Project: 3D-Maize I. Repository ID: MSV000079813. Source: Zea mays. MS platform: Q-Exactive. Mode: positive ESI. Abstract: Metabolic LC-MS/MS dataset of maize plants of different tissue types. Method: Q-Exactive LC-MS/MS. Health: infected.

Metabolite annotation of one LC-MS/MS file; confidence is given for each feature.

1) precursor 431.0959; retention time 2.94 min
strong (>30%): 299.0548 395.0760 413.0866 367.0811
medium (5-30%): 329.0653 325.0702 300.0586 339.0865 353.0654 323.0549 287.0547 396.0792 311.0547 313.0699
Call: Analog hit: a known compound | O=C1c2c(O)cc(O)cc2OC(c2ccc(O)c(OC3OC(CO)C(O)C(O)C3O)c2)C1O | [M+H-H2O]+ | delta -18.0106 | -H2O. That gives C21H19O10+. The link is tentative.
Fragment ions: m/z 287.0547 C15H11O6+ loss of C6H8O4; m/z 299.0548 C16H11O6+ loss of C5H8O4; m/z 311.0547 C17H11O6+ loss of C4H8O4; m/z 313.0699 C17H13O6+ loss of C4H6O4; m/z 325.0702 C18H13O6+ loss of C3H6O4; m/z 329.0653 C17H13O7+ loss of C4H6O3; m/z 339.0865 C19H15O6+ loss of C2H4O4; m/z 353.0654 C19H13O7+ loss of C2H6O3; m/z 367.0811 C20H15O7+ loss of CH2O2 + H2O; m/z 395.0760 C21H15O8+ loss of 2 H2O; m/z 413.0866 C21H17O9+ loss of H2O

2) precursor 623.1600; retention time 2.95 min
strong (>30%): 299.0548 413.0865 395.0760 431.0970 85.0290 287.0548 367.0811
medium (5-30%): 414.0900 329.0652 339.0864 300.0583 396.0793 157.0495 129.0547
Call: Ion C28H31O16+, likely [M+H]+ of C28H30O16; structure open. Estimated probability 0.96.
Fragment ions: m/z 85.0290 C4H5O2+; m/z 129.0547 C6H9O3+; m/z 157.0495 C7H9O4+; m/z 287.0548 C15H11O6+; m/z 299.0548 C16H11O6+; m/z 329.0652 C17H13O7+; m/z 339.0864 C19H15O6+; m/z 367.0811 C20H15O7+; m/z 395.0760 C21H15O8+; m/z 413.0865 C21H17O9+; m/z 431.0970 C21H19O10+ loss of C7H12O6

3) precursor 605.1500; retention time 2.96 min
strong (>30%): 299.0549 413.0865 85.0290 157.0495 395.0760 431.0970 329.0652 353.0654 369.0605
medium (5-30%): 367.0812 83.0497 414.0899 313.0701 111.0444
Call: Ion C28H29O15+, likely [M+H]+ of C28H28O15; structure open. Estimated probability 0.78.
Fragment ions: m/z 83.0497 C5H7O+; m/z 85.0290 C4H5O2+; m/z 111.0444 C6H7O2+; m/z 157.0495 C7H9O4+; m/z 299.0549 C16H11O6+; m/z 313.0701 C17H13O6+; m/z 329.0652 C17H13O7+; m/z 353.0654 C19H13O7+; m/z 367.0812 C20H15O7+; m/z 369.0605 C19H13O8+; m/z 395.0760 C21H15O8+; m/z 413.0865 C21H17O9+ loss of C7H12O6; m/z 431.0970 C21H19O10+ loss of C7H10O5

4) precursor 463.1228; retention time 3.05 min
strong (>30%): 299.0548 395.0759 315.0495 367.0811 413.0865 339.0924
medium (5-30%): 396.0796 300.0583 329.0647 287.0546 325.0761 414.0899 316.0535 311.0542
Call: Ion formula C22H23O11+; adduct and structure open. Estimated probability 0.99.
Fragment ions: m/z 287.0546 C15H11O6+ loss of C7H12O5; m/z 299.0548 C16H11O6+ loss of C6H12O5; m/z 311.0542 C17H11O6+ loss of C5H12O5; m/z 315.0495 C16H11O7+ loss of C6H12O4; m/z 325.0761 C11H17O11+ loss of C11H6; m/z 329.0647 C17H13O7+ loss of C5H10O4; m/z 367.0811 C20H15O7+ loss of C2H8O4; m/z 395.0759 C21H15O8+ loss of CH8O3; m/z 413.0865 C21H17O9+ loss of CH6O2

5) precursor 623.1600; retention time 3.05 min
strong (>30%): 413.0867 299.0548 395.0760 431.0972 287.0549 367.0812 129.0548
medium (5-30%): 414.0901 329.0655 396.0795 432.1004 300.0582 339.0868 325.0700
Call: Ion C28H31O16+, likely [M+H]+ of C28H30O16; structure open. Estimated probability 0.96.
Fragment ions: m/z 129.0548 C6H9O3+; m/z 287.0549 C15H11O6+; m/z 299.0548 C16H11O6+; m/z 325.0700 C18H13O6+; m/z 329.0655 C17H13O7+; m/z 339.0868 C19H15O6+; m/z 367.0812 C20H15O7+; m/z 395.0760 C21H15O8+; m/z 413.0867 C21H17O9+; m/z 431.0972 C21H19O10+ loss of C7H12O6

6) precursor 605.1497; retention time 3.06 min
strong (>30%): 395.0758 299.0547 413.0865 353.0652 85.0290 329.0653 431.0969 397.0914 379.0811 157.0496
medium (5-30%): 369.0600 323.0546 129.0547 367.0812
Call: Ion C28H29O15+, likely [M+H]+ of C28H28O15; structure open. Class: Flavonoids. Estimated probability 0.79.
Fragment ions: m/z 85.0290 C4H5O2+; m/z 129.0547 C6H9O3+; m/z 157.0496 C7H9O4+; m/z 299.0547 C16H11O6+; m/z 323.0546 C18H11O6+; m/z 329.0653 C17H13O7+; m/z 353.0652 C19H13O7+; m/z 367.0812 C20H15O7+; m/z 369.0600 C19H13O8+; m/z 379.0811 C21H15O7+; m/z 395.0758 C21H15O8+; m/z 397.0914 C21H17O8+; m/z 413.0865 C21H17O9+ loss of C7H12O6; m/z 431.0969 C21H19O10+ loss of C7H10O5

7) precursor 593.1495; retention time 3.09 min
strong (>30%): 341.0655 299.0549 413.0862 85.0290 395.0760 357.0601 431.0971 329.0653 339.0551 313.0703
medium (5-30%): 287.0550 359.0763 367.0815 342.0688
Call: Ion C27H29O15+, likely [M+H]+ of C27H28O15; structure open. Estimated probability 0.97.
Fragment ions: m/z 85.0290 C4H5O2+; m/z 287.0550 C15H11O6+; m/z 299.0549 C16H11O6+; m/z 313.0703 C17H13O6+; m/z 329.0653 C17H13O7+; m/z 339.0551 C11H15O12+; m/z 341.0655 C18H13O7+; m/z 357.0601 C18H13O8+; m/z 359.0763 C18H15O8+; m/z 367.0815 C20H15O7+; m/z 395.0760 C21H15O8+ loss of C6H14O7; m/z 413.0862 C21H17O9+ loss of C6H12O6; m/z 431.0971 C21H19O10+ loss of C6H10O5

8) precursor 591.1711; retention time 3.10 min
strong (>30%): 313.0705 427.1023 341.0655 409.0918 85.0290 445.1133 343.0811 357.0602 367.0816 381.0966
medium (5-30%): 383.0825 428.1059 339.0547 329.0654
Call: Ion C28H31O14+, likely [M+H]+ of C28H30O14; structure open. Class: Flavonoids. Estimated probability 0.95.
Chance of each structure for C28H30O14 [M+H]+: 13% COc1cc(-c2cc(=O)c3c(O)c(C4OC(C)C(O)C(=O)C4OC4OC(C)C(O)C(O)C4O)c(O)cc3o2)ccc1O (in silico); 87% not listed
Fragment ions: m/z 85.0290 C4H5O2+; m/z 313.0705 C17H13O6+; m/z 329.0654 C17H13O7+; m/z 339.0547 C11H15O12+; m/z 341.0655 C18H13O7+; m/z 343.0811 C18H15O7+; m/z 357.0602 C18H13O8+; m/z 367.0816 C20H15O7+; m/z 381.0966 C21H17O7+; m/z 383.0825 C13H19O13+; m/z 409.0918 C22H17O8+ loss of C6H14O6; m/z 427.1023 C22H19O9+ loss of C6H12O5; m/z 445.1133 C22H21O10+ loss of C6H10O4

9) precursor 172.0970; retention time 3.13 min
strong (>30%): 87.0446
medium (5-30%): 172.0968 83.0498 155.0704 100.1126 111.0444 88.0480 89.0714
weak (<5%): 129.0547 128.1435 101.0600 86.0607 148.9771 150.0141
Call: Ion formula C8H14NO3+; adduct and structure open. Estimated probability 0.99.
Fragment ions: m/z 83.0498 C5H7O+ loss of C3H7NO2; m/z 87.0446 C4H7O2+ loss of C4H7NO; m/z 100.1126 C6H14N+ loss of C2O3; m/z 111.0444 C6H7O2+ loss of C2H7NO; m/z 129.0547 C6H9O3+ loss of C2H5N; m/z 155.0704 C8H11O3+ loss of NH3; m/z 172.0968 C8H14NO3+ (precursor)

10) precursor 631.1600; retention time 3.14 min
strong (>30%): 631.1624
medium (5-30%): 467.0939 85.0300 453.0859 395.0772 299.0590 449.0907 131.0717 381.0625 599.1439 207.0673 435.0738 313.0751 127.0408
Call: Ion C28H32NaO15+, likely [M+Na]+ of C28H32O15; structure open. Estimated probability 0.91.
Fragment ions: m/z 299.0590 C7H16NaO11+; m/z 313.0751 C8H18NaO11+; m/z 381.0625 C20H13O8+; m/z 395.0772 C21H15O8+; m/z 435.0738 C14H20NaO14+ loss of C14H12O; m/z 449.0907 C15H22NaO14+ loss of C13H10O; m/z 453.0859 C14H22NaO15+ loss of C14H10; m/z 467.0939 C22H20NaO10+ loss of C6H12O5; m/z 631.1624 C28H32NaO15+ (precursor)

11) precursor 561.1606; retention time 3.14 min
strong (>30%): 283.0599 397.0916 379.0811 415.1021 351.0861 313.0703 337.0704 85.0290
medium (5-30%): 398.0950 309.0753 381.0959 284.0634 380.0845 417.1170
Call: [M+H]+ of C27H28O13: cassiaoccidentalin A, CC1OC(c2c(O)cc3oc(-c4ccc(O)cc4)cc(=O)c3c2O)C(OC2OC(C)C(O)C(O)C2O)C(=O)C1O, or an isomer much like it. Estimated probability 0.92.
Chance of each structure for C27H28O13 [M+H]+: 17% cassiaoccidentalin A, CC1OC(c2c(O)cc3oc(-c4ccc(O)cc4)cc(=O)c3c2O)C(OC2OC(C)C(O)C(O)C2O)C(=O)C1O; 4% CC1OC(c2c(O)cc(O)c3c(=O)cc(-c4ccc(O)cc4)oc23)C(OC2OC(C)C(O)C(O)C2O)C(=O)C1O; 79% not listed
Fragment ions: m/z 85.0290 C4H5O2+; m/z 283.0599 C16H11O5+; m/z 309.0753 C18H13O5+; m/z 313.0703 C17H13O6+; m/z 337.0704 C19H13O6+; m/z 351.0861 C20H15O6+; m/z 379.0811 C21H15O7+ loss of C6H14O6; m/z 381.0959 C21H17O7+ loss of C6H12O6; m/z 397.0916 C21H17O8+ loss of C6H12O5; m/z 415.1021 C21H19O9+ loss of C6H10O4; m/z 417.1170 C21H21O9+ loss of C6H8O4

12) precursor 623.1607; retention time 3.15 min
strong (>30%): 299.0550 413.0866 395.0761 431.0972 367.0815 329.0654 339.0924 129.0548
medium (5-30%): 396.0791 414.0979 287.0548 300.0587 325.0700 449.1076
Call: Ion C28H31O16+, likely [M+H]+ of C28H30O16; structure open. Estimated probability 0.96.
Fragment ions: m/z 129.0548 C6H9O3+; m/z 287.0548 C15H11O6+; m/z 299.0550 C16H11O6+; m/z 325.0700 C18H13O6+; m/z 329.0654 C17H13O7+; m/z 339.0924 C12H19O11+; m/z 367.0815 C20H15O7+; m/z 395.0761 C21H15O8+; m/z 413.0866 C21H17O9+; m/z 431.0972 C21H19O10+ loss of C7H12O6; m/z 449.1076 C21H21O11+ loss of C7H10O5

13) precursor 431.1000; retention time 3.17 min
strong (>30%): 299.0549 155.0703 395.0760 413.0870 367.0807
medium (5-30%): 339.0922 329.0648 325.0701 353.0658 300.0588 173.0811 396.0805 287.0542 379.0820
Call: Ion formula C21H19O10+; adduct and structure open. Possibly formed in the source. Estimated probability 0.99.
Fragment ions: m/z 155.0703 C8H11O3+; m/z 287.0542 C15H11O6+ loss of C6H8O4; m/z 299.0549 C16H11O6+ loss of C5H8O4; m/z 325.0701 C18H13O6+ loss of C3H6O4; m/z 329.0648 C17H13O7+ loss of C4H6O3; m/z 353.0658 C19H13O7+ loss of C2H6O3; m/z 367.0807 C20H15O7+ loss of CH2O2 + H2O; m/z 395.0760 C21H15O8+ loss of 2 H2O; m/z 413.0870 C21H17O9+ loss of H2O

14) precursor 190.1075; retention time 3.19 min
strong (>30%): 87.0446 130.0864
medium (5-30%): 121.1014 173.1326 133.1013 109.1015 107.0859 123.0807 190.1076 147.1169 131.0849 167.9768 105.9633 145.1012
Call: Ion formula C8H16NO4+; adduct and structure open. Estimated probability 1.00.
Fragment ions: m/z 87.0446 C4H7O2+ loss of C4H9NO2; m/z 130.0864 C6H12NO2+ loss of C2H4O2; m/z 190.1076 C8H16NO4+ (precursor)

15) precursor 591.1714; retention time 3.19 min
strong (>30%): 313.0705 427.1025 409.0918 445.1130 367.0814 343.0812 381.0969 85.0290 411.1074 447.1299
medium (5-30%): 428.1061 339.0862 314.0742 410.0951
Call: Ion C28H31O14+, likely [M+H]+ of C28H30O14; structure open. Estimated probability 0.97.
Chance of each structure for C28H30O14 [M+H]+: 13% COc1cc(-c2cc(=O)c3c(O)c(C4OC(C)C(O)C(=O)C4OC4OC(C)C(O)C(O)C4O)c(O)cc3o2)ccc1O (in silico); 87% not listed
Fragment ions: m/z 85.0290 C4H5O2+; m/z 313.0705 C17H13O6+; m/z 339.0862 C19H15O6+; m/z 343.0812 C18H15O7+; m/z 367.0814 C20H15O7+; m/z 381.0969 C21H17O7+; m/z 409.0918 C22H17O8+ loss of C6H14O6; m/z 411.1074 C22H19O8+ loss of C6H12O6; m/z 427.1025 C22H19O9+ loss of C6H12O5; m/z 445.1130 C22H21O10+ loss of C6H10O4; m/z 447.1299 C22H23O10+ loss of C6H8O4

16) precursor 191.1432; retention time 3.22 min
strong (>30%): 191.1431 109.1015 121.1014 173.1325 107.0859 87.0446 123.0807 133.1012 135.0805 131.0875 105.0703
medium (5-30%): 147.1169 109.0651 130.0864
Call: Ion formula C13H19O+; adduct and structure open. Estimated probability 1.00.
Chance of each structure for C13H18O [M+H]+: 32% 4-(2,6,6-trimethylcyclohex-2-en-1-ylidene)but-3-en-2-one, CC(=O)C=C=C1C(C)=CCCC1(C)C; 7% 4-[(E)-but-2-enylidene]-3,5,5-trimethylcyclohex-2-en-1-one, CC=CC=C1C(C)=CC(=O)CC1(C)C; 61% not listed
Fragment ions: m/z 105.0703 C8H9+ loss of C5H10O; m/z 107.0859 C8H11+ loss of C5H8O; m/z 109.0651 C7H9O+ loss of C6H10; m/z 109.1015 C8H13+ loss of C5H6O; m/z 121.1014 C9H13+ loss of C4H6O; m/z 123.0807 C8H11O+ loss of C5H8; m/z 133.1012 C10H13+ loss of C3H6O; m/z 135.0805 C9H11O+ loss of C4H8; m/z 147.1169 C11H15+ loss of C2H4O; m/z 173.1325 C13H17+ loss of H2O; m/z 191.1431 C13H19O+ (precursor)

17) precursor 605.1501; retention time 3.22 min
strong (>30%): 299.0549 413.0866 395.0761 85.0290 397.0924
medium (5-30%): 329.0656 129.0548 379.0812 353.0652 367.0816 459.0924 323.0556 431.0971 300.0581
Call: Ion C28H29O15+, likely [M+H]+ of C28H28O15; structure open. Estimated probability 0.78.
Fragment ions: m/z 85.0290 C4H5O2+; m/z 129.0548 C6H9O3+; m/z 299.0549 C16H11O6+; m/z 323.0556 C18H11O6+; m/z 329.0656 C17H13O7+; m/z 353.0652 C19H13O7+; m/z 367.0816 C20H15O7+; m/z 379.0812 C21H15O7+; m/z 395.0761 C21H15O8+; m/z 397.0924 C21H17O8+; m/z 413.0866 C21H17O9+ loss of C7H12O6; m/z 431.0971 C21H19O10+ loss of C7H10O5; m/z 459.0924 C22H19O11+ loss of C6H10O4

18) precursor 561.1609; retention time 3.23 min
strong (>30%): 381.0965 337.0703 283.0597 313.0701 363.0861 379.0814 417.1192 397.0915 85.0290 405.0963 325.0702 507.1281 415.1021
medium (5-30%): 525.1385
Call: Ion C27H29O13+, likely [M+H]+ of C27H28O13; structure open. Estimated probability 0.92.
Fragment ions: m/z 85.0290 C4H5O2+; m/z 283.0597 C16H11O5+; m/z 313.0701 C17H13O6+; m/z 325.0702 C18H13O6+; m/z 337.0703 C19H13O6+; m/z 363.0861 C21H15O6+ loss of C6H14O7; m/z 379.0814 C21H15O7+ loss of C6H14O6; m/z 381.0965 C21H17O7+ loss of C6H12O6; m/z 397.0915 C21H17O8+ loss of C6H12O5; m/z 415.1021 C21H19O9+ loss of C6H10O4; m/z 417.1192 C21H21O9+ loss of C6H8O4; m/z 507.1281 C27H23O10+ loss of 3 H2O; m/z 525.1385 C27H25O11+ loss of 2 H2O

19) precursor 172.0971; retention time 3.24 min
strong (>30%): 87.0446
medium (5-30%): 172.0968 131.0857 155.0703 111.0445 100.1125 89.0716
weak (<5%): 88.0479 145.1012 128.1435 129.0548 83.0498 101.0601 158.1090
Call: Ion formula C8H14NO3+; adduct and structure open. Estimated probability 0.99.
Fragment ions: m/z 87.0446 C4H7O2+ loss of C4H7NO; m/z 100.1125 C6H14N+ loss of C2O3; m/z 111.0445 C6H7O2+ loss of C2H7NO; m/z 155.0703 C8H11O3+ loss of NH3; m/z 172.0968 C8H14NO3+ (precursor)

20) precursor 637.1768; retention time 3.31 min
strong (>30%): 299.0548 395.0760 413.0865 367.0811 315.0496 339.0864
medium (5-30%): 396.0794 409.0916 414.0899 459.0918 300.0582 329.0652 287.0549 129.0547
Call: Ion C29H33O16+, likely [M+H]+ of C29H32O16; structure open. Estimated probability 0.99.
Fragment ions: m/z 129.0547 C6H9O3+; m/z 287.0549 C15H11O6+; m/z 299.0548 C16H11O6+; m/z 315.0496 C16H11O7+; m/z 329.0652 C17H13O7+; m/z 339.0864 C19H15O6+; m/z 367.0811 C20H15O7+; m/z 395.0760 C21H15O8+; m/z 409.0916 C22H17O8+; m/z 413.0865 C21H17O9+; m/z 459.0918 C22H19O11+ loss of C7H14O5

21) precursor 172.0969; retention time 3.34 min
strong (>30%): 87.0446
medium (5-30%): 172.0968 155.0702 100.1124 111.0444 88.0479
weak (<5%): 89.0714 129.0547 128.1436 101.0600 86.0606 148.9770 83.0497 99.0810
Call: Ion formula C8H14NO3+; adduct and structure open. Estimated probability 0.99.
Fragment ions: m/z 87.0446 C4H7O2+ loss of C4H7NO; m/z 100.1124 C6H14N+ loss of C2O3; m/z 111.0444 C6H7O2+ loss of C2H7NO; m/z 129.0547 C6H9O3+ loss of C2H5N; m/z 155.0702 C8H11O3+ loss of NH3; m/z 172.0968 C8H14NO3+ (precursor)

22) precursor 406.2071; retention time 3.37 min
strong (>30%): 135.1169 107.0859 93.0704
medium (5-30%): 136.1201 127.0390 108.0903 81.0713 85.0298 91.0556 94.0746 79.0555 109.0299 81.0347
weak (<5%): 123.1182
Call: Ion C18H32NO9+, likely [M+NH4]+ of C18H28O9; structure open. Estimated probability 0.91.
Fragment ions: m/z 81.0347 C5H5O+; m/z 93.0704 C7H9+; m/z 107.0859 C8H11+; m/z 127.0390 C6H7O3+; m/z 135.1169 C10H15+

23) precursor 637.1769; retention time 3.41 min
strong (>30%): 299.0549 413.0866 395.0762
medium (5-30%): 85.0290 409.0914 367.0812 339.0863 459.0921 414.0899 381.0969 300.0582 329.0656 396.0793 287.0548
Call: Ion C29H33O16+, likely [M+H]+ of C29H32O16; structure open. Estimated probability 0.99.
Fragment ions: m/z 85.0290 C4H5O2+; m/z 287.0548 C15H11O6+; m/z 299.0549 C16H11O6+; m/z 329.0656 C17H13O7+; m/z 339.0863 C19H15O6+; m/z 367.0812 C20H15O7+; m/z 381.0969 C21H17O7+; m/z 395.0762 C21H15O8+; m/z 409.0914 C22H17O8+; m/z 413.0866 C21H17O9+; m/z 459.0921 C22H19O11+ loss of C7H14O5

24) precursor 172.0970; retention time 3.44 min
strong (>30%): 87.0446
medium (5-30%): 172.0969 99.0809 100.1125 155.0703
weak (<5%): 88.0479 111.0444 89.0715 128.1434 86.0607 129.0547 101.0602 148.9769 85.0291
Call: Ion formula C8H14NO3+; adduct and structure open. Estimated probability 0.99.
Fragment ions: m/z 87.0446 C4H7O2+ loss of C4H7NO; m/z 99.0809 C6H11O+ loss of C2H3NO2; m/z 100.1125 C6H14N+ loss of C2O3; m/z 111.0444 C6H7O2+ loss of C2H7NO; m/z 155.0703 C8H11O3+ loss of NH3; m/z 172.0969 C8H14NO3+ (precursor)

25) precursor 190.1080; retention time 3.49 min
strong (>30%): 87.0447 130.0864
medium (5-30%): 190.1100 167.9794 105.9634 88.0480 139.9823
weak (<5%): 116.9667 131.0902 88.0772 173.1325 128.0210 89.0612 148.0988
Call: Ion formula C8H16NO4+; adduct and structure open. Estimated probability 1.00.
Fragment ions: m/z 87.0447 C4H7O2+ loss of C4H9NO2; m/z 130.0864 C6H12NO2+ loss of C2H4O2; m/z 190.1100 C8H16NO4+ (precursor)

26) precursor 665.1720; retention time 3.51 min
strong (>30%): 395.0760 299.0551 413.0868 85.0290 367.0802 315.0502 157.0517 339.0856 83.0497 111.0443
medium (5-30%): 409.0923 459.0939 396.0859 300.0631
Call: Ion C30H33O17+, likely [M+H]+ of C30H32O17; structure open. Estimated probability 0.98.
Fragment ions: m/z 83.0497 C5H7O+; m/z 85.0290 C4H5O2+; m/z 111.0443 C6H7O2+; m/z 299.0551 C16H11O6+; m/z 300.0631 C16H12O6+•; m/z 315.0502 C16H11O7+; m/z 339.0856 C19H15O6+; m/z 367.0802 C20H15O7+; m/z 395.0760 C21H15O8+; m/z 396.0859 C21H16O8+•; m/z 409.0923 C22H17O8+; m/z 413.0868 C21H17O9+; m/z 459.0939 C22H19O11+

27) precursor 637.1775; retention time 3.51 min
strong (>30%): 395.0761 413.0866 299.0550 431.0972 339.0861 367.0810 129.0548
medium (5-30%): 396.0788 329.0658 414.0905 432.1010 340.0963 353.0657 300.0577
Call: Ion C29H33O16+, likely [M+H]+ of C29H32O16; structure open. Estimated probability 0.99.
Fragment ions: m/z 129.0548 C6H9O3+; m/z 299.0550 C16H11O6+; m/z 329.0658 C17H13O7+; m/z 339.0861 C19H15O6+; m/z 340.0963 C19H16O6+•; m/z 353.0657 C19H13O7+; m/z 367.0810 C20H15O7+; m/z 395.0761 C21H15O8+; m/z 413.0866 C21H17O9+; m/z 431.0972 C21H19O10+

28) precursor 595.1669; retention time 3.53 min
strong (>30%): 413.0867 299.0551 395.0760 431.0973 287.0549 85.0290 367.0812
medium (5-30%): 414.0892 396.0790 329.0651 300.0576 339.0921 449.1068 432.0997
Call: Ion formula C27H31O15+; adduct and structure open. Estimated probability 1.00.
Fragment ions: m/z 85.0290 C4H5O2+; m/z 287.0549 C15H11O6+; m/z 299.0551 C16H11O6+; m/z 329.0651 C17H13O7+; m/z 339.0921 C12H19O11+; m/z 367.0812 C20H15O7+; m/z 413.0867 C21H17O9+ loss of C6H14O6; m/z 431.0973 C21H19O10+ loss of C6H12O5; m/z 449.1068 C21H21O11+ loss of C6H10O4

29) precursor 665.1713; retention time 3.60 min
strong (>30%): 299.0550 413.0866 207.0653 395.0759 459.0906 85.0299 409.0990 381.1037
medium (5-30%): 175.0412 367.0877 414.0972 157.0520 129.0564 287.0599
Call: Ion C30H33O17+, likely [M+H]+ of C30H32O17; structure open. Estimated probability 0.91.
Fragment ions: m/z 207.0653 C11H11O4+; m/z 287.0599 C8H15O11+; m/z 299.0550 C16H11O6+; m/z 367.0877 C13H19O12+; m/z 381.1037 C14H21O12+; m/z 395.0759 C21H15O8+; m/z 409.0990 C15H21O13+; m/z 413.0866 C21H17O9+; m/z 414.0972 C21H18O9+•

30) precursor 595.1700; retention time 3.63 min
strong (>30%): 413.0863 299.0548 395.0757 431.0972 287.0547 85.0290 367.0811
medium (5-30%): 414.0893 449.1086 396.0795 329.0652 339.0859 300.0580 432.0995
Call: Ion formula C27H31O15+; adduct and structure open. Estimated probability 1.00.
Fragment ions: m/z 85.0290 C4H5O2+; m/z 287.0547 C15H11O6+; m/z 299.0548 C16H11O6+; m/z 329.0652 C17H13O7+; m/z 339.0859 C19H15O6+; m/z 367.0811 C20H15O7+; m/z 413.0863 C21H17O9+ loss of C6H14O6; m/z 431.0972 C21H19O10+ loss of C6H12O5; m/z 449.1086 C21H21O11+ loss of C6H10O4

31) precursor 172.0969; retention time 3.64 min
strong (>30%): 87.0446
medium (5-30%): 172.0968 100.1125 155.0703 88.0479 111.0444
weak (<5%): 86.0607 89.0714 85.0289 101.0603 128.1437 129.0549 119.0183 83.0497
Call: Ion formula C8H14NO3+; adduct and structure open. Estimated probability 0.99.
Fragment ions: m/z 87.0446 C4H7O2+ loss of C4H7NO; m/z 100.1125 C6H14N+ loss of C2O3; m/z 111.0444 C6H7O2+ loss of C2H7NO; m/z 155.0703 C8H11O3+ loss of NH3; m/z 172.0968 C8H14NO3+ (precursor)

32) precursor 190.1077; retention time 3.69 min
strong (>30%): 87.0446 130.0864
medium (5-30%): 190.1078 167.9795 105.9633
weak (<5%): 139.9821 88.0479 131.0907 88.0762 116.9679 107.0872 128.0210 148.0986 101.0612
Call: Ion formula C8H16NO4+; adduct and structure open. Estimated probability 1.00.
Fragment ions: m/z 87.0446 C4H7O2+ loss of C4H9NO2; m/z 130.0864 C6H12NO2+ loss of C2H4O2; m/z 190.1078 C8H16NO4+ (precursor)

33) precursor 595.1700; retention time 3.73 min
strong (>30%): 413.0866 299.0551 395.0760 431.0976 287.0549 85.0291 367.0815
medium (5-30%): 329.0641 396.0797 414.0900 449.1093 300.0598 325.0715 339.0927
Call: Ion formula C27H31O15+; adduct and structure open. Estimated probability 1.00.
Fragment ions: m/z 85.0291 C4H5O2+; m/z 287.0549 C15H11O6+; m/z 299.0551 C16H11O6+; m/z 325.0715 C18H13O6+; m/z 339.0927 C12H19O11+; m/z 367.0815 C20H15O7+; m/z 413.0866 C21H17O9+ loss of C6H14O6; m/z 431.0976 C21H19O10+ loss of C6H12O5; m/z 449.1093 C21H21O11+ loss of C6H10O4
